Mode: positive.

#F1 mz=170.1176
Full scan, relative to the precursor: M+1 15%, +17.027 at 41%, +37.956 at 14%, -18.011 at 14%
56.0024=10, 126.0917=29 C7H12NO+ (C2H4O lost), 152.1074=19 C9H14NO+ (H2O lost), 170.1177=100 precursor
What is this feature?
The ion is C9H16NO2+. Retention time: 1.0 min.
Possible structures for C9H15NO2 [M+H]+ (probability): OC1CC=C(N2CCOCC2)C1 (in silico) 0.10; CC1OCC2(C=CN(C)CC2)O1 (in silico) 0.04; CCc1nc(C)c(CC(C)O)o1 (in silico) 0.03; none of these 0.83

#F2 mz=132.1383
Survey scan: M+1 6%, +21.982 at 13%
58.0659=7 C3H8N+ (C4H10O lost), 72.0815=18 C4H10N+ (C3H8O lost), 83.0860=4 C6H11+ (CH7NO lost), 86.0971=90 C5H12N+ (C2H6O lost), 90.0919=35 C4H12NO+ (C3H6 lost), 100.1125=4 C6H14N+ (CH4O lost), 114.0918=4, 114.1281=9 C7H16N+ (H2O lost), 115.1357=4, 132.1384=100 precursor
What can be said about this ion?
Likely formula C7H17NO ([M+H]+, ion C7H18NO+). Class: Organonitrogen compounds. Retention time: 1.3 min.
Possible structures for C7H17NO [M+H]+ (probability): N-methyl-N-propylpropan-1-amine oxide, CCC[N+](C)([O-])CCC (in silico) 0.13; none of these 0.87

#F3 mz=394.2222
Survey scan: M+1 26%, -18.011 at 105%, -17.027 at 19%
66.0002=10, 87.0861=9, 135.0807=40 C9H11O+, 209.1173=100 C12H17O3+ from *C(C)(C)c1ccc(OCC(O)CO)cc1
What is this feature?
Bisphenol A bis(2,3-dihydroxypropyl) ether, CC(C)(c1ccc(OCC(O)CO)cc1)c1ccc(OCC(O)CO)cc1; C21H28O6, [M+NH4]+. No standard was run. Class: Benzene and substituted derivatives. Retention time: 2.6 min.
Possible structures for C21H28O6 [M+NH4]+ (probability): Bisphenol A bis(2,3-dihydroxypropyl) ether, CC(C)(c1ccc(OCC(O)CO)cc1)c1ccc(OCC(O)CO)cc1 0.90; none of these 0.10

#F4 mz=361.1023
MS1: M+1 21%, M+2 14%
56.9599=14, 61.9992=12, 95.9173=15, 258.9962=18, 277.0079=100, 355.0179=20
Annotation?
Unknown. Retention time: 3.3 min.

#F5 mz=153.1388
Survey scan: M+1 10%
59.9955=1, 71.0110=1, 83.0611=1 C4H7N2+ (C5H10 lost), 123.0924=2 C7H11N2+ (C2H6 lost), 124.0994=3, 125.9339=1, 153.1386=100 precursor
Best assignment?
The ion is C9H17N2+. Class: Azoles. Retention time: 3.7 min.

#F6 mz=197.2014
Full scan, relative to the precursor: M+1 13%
71.0863=15 C5H11+, 85.0472=1, 98.0969=9 C6H12N+ (C6H13N lost), 100.1126=17 C6H14N+ (C6H11N lost), 119.1387=1, 127.1231=7 C7H15N2+ (C5H10 lost), 197.2012=100 precursor
What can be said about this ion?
The ion is C12H25N2+. Retention time: 3.8 min.

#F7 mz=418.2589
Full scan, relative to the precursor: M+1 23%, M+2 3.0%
117.0550=17 C5H9O3+, 129.0381=7, 135.0800=52 C9H11O+, 139.8797=7, 150.8199=9, 161.0951=9, 173.0969=12 C12H13O+, 191.1069=100 C12H15O2+, 209.1174=50 C12H17O3+
Best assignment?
Likely formula C24H32O5 ([M+NH4]+, ion C24H36NO5+). Class: Benzene and substituted derivatives. Retention time: 4.2 min.
Possible structures for C24H32O5 [M+NH4]+ (probability): CCCOCC(O)COc1ccc(C(C)(C)c2ccc(OCC3CO3)cc2)cc1 0.27; CC(C)OCC(O)COc1ccc(C(C)(C)c2ccc(OCC3CO3)cc2)cc1 (in silico) 0.16; none of these 0.57

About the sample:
Organism: Homo sapiens
Acquired on: Thermo Scientific Q Exactive Orbitrap
Material: cerebrospinal fluid
Clinical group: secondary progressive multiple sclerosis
Time: run-in start (before transplantation)
Treatment: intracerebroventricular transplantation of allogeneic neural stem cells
Method: lipidomics positive mode
This injection: time group: START
Title: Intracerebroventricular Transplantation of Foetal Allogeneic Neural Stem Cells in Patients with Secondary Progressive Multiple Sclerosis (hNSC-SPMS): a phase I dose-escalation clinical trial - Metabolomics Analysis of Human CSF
